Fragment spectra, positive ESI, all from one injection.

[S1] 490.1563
Tall: [85.0292 [C4H5O2+] 91.0549 [C7H7+] 105.0189 [C3H5O4+] 127.0395 [C6H7O3+] 179.0707 [C10H11O3+]]
Medium: [69.0342 [C4H5O+] 70.0660 81.0340 [C5H5O+] 86.0970 87.0084 [C3H3O3+] 97.0292 [C5H5O2+] 99.0445 [C5H7O2+] 109.0289 [C6H5O2+] 117.0702 [C9H9+] 145.0499 [C6H9O4+] 145.0654 [C10H9O+] 189.0556 [C11H9O3+] 207.0653 [C11H11O4+] 225.0759 [C11H13O5+] 231.0509 [C9H11O7+]]
Short: [61.0292 [C2H5O2+] 71.0500 [C4H7O+] 72.0817 107.0495 [C7H7O+] 131.0497 [C9H7O+] 197.1180 [C11H17O3+] 213.0410 [C9H9O6+] 249.0606]
-> Composition C20H28NO13+; not identified further. Estimated probability 0.99. Eluted at 9.6 min.

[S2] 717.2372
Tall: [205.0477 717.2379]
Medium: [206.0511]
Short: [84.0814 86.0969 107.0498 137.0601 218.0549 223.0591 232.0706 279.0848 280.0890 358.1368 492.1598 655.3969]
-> Unknown. Eluted at 9.6 min.

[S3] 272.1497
Tall: [60.0453 [C2H6NO+] 208.1337 [C12H18NO2+ (CH2O2 + H2O lost)] 272.1500 [C13H22NO5+ precursor]]
Medium: [180.1387 [C11H18NO+ (C2H4O4 lost)] 209.1369 226.1444 [C12H20NO3+ (CH2O2 lost)] 254.1396 [C13H20NO4+ (H2O lost)]]
Short: [67.0551 [C5H7+] 69.0707 [C5H9+] 79.0550 [C6H7+ (C7H15NO5 lost)] 81.0706 [C6H9+ (C7H13NO5 lost)] 93.0705 [C7H9+ (C6H13NO5 lost)] 95.0863 [C7H11+ (C6H11NO5 lost)] 96.0451 [C5H6NO+ (C8H16O4 lost)] 97.0656 97.1021 107.0497 107.0861 121.1016 [C9H13+ (C4H9NO5 lost)] 124.0762 125.0967 139.1121 [C9H15O+ (C4H7NO4 lost)] 195.1384 203.1284 [C10H19O4+ (C3H3NO lost)] 227.1480 237.1496 244.1555 [C12H22NO4+ (CO lost)] 255.1618]
-> Composition C13H22NO5+; not identified further. Estimated probability 0.99. Eluted at 9.7 min.

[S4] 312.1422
Tall: [312.1429 [C13H23NNaO6+ precursor]]
Medium: [73.0293 [C3H5O2+] 128.0323 [C3H7NNaO3+ (C10H16O3 lost)] 137.0601 [C8H9O2+ (C5H14NNaO4 lost)]]
Short: [89.0605 [C4H9O2+] 91.0551 [C7H7+] 103.0549 [C8H7+] 120.0813 [C8H10N+ (C5H13NaO6 lost)] 131.0496 [C9H7O+ (C4H16NNaO5 lost)] 132.0524 133.0865 [C6H13O3+ (C7H10NNaO3 lost)] 138.0635 151.0398 [C8H7O3+ (C5H16NNaO3 lost)] 151.0760 [C9H11O2+ (C4H12NNaO4 lost)] 188.0789 189.0913 [C12H13O2+ (CH10NNaO4 lost)] 192.0898 220.0840 237.0883 239.1498 248.0797 252.1106 253.1173 267.1449 272.1490 280.1056 294.1329 [C13H21NNaO5+ (H2O lost)] 295.1518]
-> Ion C13H23NNaO6+, likely [M+Na]+ of C13H23NO6; structure open. Estimated probability 0.95. Eluted at 9.7 min.
Candidates for C13H23NO6 [M+Na]+, with the chance of each: 0.18 O=C(O)CCCCCCCCC(=O)NC(CO)C(=O)O (in silico); 0.82 not listed

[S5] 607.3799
Tall: [607.3807 [C28H52N6NaO7+ precursor]]
Medium: [89.0604 133.0863 267.1682 [C9H23N4O5+] 380.2528 433.3161 479.3217 562.3590 [C27H49N5NaO6+ (CH3NO lost)] 591.3602]
Short: [86.0971 [C5H12N+] 87.0447 [C4H7O2+] 151.0483 [C5H8N2NaO2+] 154.0842 [C6H13NNaO2+] 164.0686 [C7H11NNaO2+] 169.0588 [C5H10N2NaO3+] 177.1125 199.1812 [C11H23N2O+] 268.1716 334.2471 [C14H32N5O4+] 335.2500 361.2585 381.2560 434.3194 460.3267 [C22H47NNaO7+ (C6H5N5 lost)] 461.3112 480.3246 563.3612 590.3546 [C28H49N5NaO7+ (NH3 lost)]]
-> Ion C28H52N6NaO7+, likely [M+Na]+ of C28H52N6O7; structure open. This ion alone may not settle the call. Estimated probability 0.92. Eluted at 9.7 min.

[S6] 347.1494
Tall: [107.0498 [C7H7O+] 329.1399 [C19H21O5+ (H2O lost)]]
Medium: [74.0607 81.0706 [C6H9+] 95.0859 [C7H11+] 97.0655 [C6H9O+] 105.0705 [C8H9+] 107.0859 [C8H11+] 135.0807 [C9H11O+] 137.0599 [C8H9O2+] 167.0711 [C9H11O3+ (C10H12O3 lost)] 237.0918 [C16H13O2+ (C3H10O4 lost)] 265.0856 297.1124 311.1302 [C19H19O4+ (2 H2O lost)] 330.1408]
Short: [60.0453 67.0551 [C5H7+] 85.0290 [C4H5O2+] 93.0706 [C7H9+] 108.0528 142.0478 151.0755 [C9H11O2+ (C10H12O4 lost)] 151.1126 [C10H15O+ (C9H8O5 lost)] 191.0705 [C11H11O3+ (C8H12O3 lost)] 207.0659 [C11H11O4+ (C8H12O2 lost)] 222.0683 247.0583]
-> Ion C19H23O6+, likely [M+H]+ of C19H22O6; structure open. Estimated probability 0.94. Eluted at 9.7 min.

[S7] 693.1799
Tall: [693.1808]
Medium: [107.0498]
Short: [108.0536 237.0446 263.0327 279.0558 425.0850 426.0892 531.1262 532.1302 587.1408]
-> No annotation. Eluted at 9.7 min.

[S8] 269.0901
Tall: [107.0498 [C7H7O+ (C6H7N2NaO2 lost)] 269.0899 [C13H14N2NaO3+ precursor]]
Medium: [79.0550 [C6H7+ (C7H7N2NaO3 lost)] 81.0342 [C5H5O+ (C8H9N2NaO2 lost)] 81.0707 [C6H9+ (C7H5N2NaO3 lost)] 93.0703 [C7H9+ (C6H5N2NaO3 lost)] 95.0498 [C6H7O+ (C7H7N2NaO2 lost)] 105.0705 [C8H9+ (C5H5N2NaO3 lost)] 107.0862 [C8H11+ (C5H3N2NaO3 lost)] 121.1018 [C9H13+ (C4HN2NaO3 lost)] 126.0554 [C6H8NO2+ (C7H6NNaO lost)] 233.1174]
Short: [69.0706 [C5H9+] 83.0499 [C5H7O+ (C8H7N2NaO2 lost)] 85.0291 [C4H5O2+ (C9H9N2NaO lost)] 85.0656 [C5H9O+ (C8H5N2NaO2 lost)] 91.0549 [C7H7+ (C6H7N2NaO3 lost)] 95.0863 [C7H11+ (C6H3N2NaO3 lost)] 97.0651 [C6H9O+ (C7H5N2NaO2 lost)] 99.0448 [C5H7O2+ (C8H7N2NaO lost)] 109.0654 [C7H9O+ (C6H5N2NaO2 lost)] 121.0653 [C8H9O+ (C5H5N2NaO2 lost)] 123.0808 [C8H11O+ (C5H3N2NaO2 lost)] 125.0967 131.0862 [C10H11+ (C3H3N2NaO3 lost)] 133.1014 [C10H13+ (C3HN2NaO3 lost)] 145.1016 [C11H13+ (C2HN2NaO3 lost)] 251.1268]
-> Composition C13H14N2NaO3+; not identified further. This ion alone may not settle the call. Estimated probability 0.92. Eluted at 9.7 min.

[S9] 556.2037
Tall: [137.0601 [C8H9O2+]]
Medium: [138.0636 395.1136 [C22H19O7+ (C3H15NO6 lost)]]
Short: [70.0659 85.0293 86.0970 107.0498 122.0366 151.0399 163.0761 240.0784 258.0899 289.0868 317.0797 334.0847 349.1053 367.1197 377.1609]
-> Ion C25H34NO13+, likely [M+NH4]+ of C25H30O13; structure open. Estimated probability 0.92. Eluted at 9.8 min.

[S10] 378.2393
Tall: [86.0972 [C5H12N+] 120.0813 [C8H10N+]]
Medium: [106.0503 [C3H8NO3+] 107.0497 [C7H7O+] 136.0619 [C4H10NO4+] 137.0602 [C8H9O2+] 233.1654 [C14H21N2O+ (C6H11NO3 lost)] 261.1608 [C15H21N2O2+ (C5H11NO2 lost)] 265.1548 364.1418]
Short: [60.0453 [C2H6NO+] 69.0705 [C5H9+] 70.0658 [C4H8N+] 72.0816 [C4H10N+] 81.0705 87.1005 91.0546 [C7H7+] 93.0708 [C7H9+] 95.0497 [C6H7O+] 105.0706 [C8H9+] 107.0855 121.0847 121.1014 151.0390 [C8H7O3+] 234.1679 242.1045 262.1640 342.2290]
-> Ion C20H32N3O4+, likely [M+H]+ of C20H31N3O4; structure open. Estimated probability 0.98. Eluted at 9.8 min.
Candidates for C20H31N3O4 [M+H]+, with the chance of each: 0.12 Ile-Phe-Val, CCC(C)C(N)C(=O)NC(Cc1ccccc1)C(=O)NC(C(=O)O)C(C)C; 0.88 not listed

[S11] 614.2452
Tall: [263.0922 [C14H15O5+] 281.1033 [C14H17O6+]]
Medium: [72.0816 86.0970 121.0656 [C8H9O+] 159.0807 [C11H11O+] 204.0779 231.0651 241.0863 [C15H13O3+] 264.0953 271.0968 273.1132 [C16H17O4+] 434.1631 [C25H24NO6+ (C3H16O8 lost)]]
Short: [70.0659 85.0290 [C4H5O2+] 107.0498 [C7H7O+] 137.0603 [C8H9O2+] 147.0439 [C9H7O2+] 164.0710 [C9H10NO2+] 173.0610 [C11H9O2+] 185.0597 [C12H9O2+] 187.0758 [C12H11O2+] 203.0703 217.0849 235.0617 [C12H11O5+] 253.0864 [C16H13O3+] 282.1049 435.1612]
-> Composition C28H40NO14+; not identified further. Estimated probability 1.00. Eluted at 9.8 min.

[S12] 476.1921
Tall: [177.0551 [C10H9O3+] 314.1394 [C18H20NO4+ (C6H10O5 lost)]]
Medium: [85.0293 [C4H5O2+] 121.0653 [C8H9O+] 145.0288 [C9H5O2+] 178.0586 315.1426]
Short: [69.0342 [C4H5O+] 70.0661 72.0815 84.0814 [C5H10N+] 89.0604 [C4H9O2+] 93.0705 [C7H9+] 97.0292 103.0549 107.0497 [C7H7O+] 117.0341 [C8H5O+] 122.0690 133.0863 137.0598 145.1014 146.0320 181.1223 209.1542 [C13H21O2+] 236.2184 251.1288 264.8771 459.2824]
-> Ion C24H30NO9+, likely [M+H]+ of C24H29NO9; structure open. Class: Organooxygen compounds. Estimated probability 0.96. Eluted at 9.9 min.
Candidates for C24H29NO9 [M+H]+, with the chance of each: 0.47 COc1cc(C=CC(=O)NCCc2ccc(O)cc2)ccc1OC1OC(CO)C(O)C(O)C1O; 0.30 N-feruloyl tyramine-4-O-glucoside, COc1cc(C=CC(=O)NCCc2ccc(OC3OC(CO)C(O)C(O)C3O)cc2)ccc1O; 0.23 not listed

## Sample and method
Species: Cyrtopodium glutiniferum
MS platform: Q Exactive Plus
Preparation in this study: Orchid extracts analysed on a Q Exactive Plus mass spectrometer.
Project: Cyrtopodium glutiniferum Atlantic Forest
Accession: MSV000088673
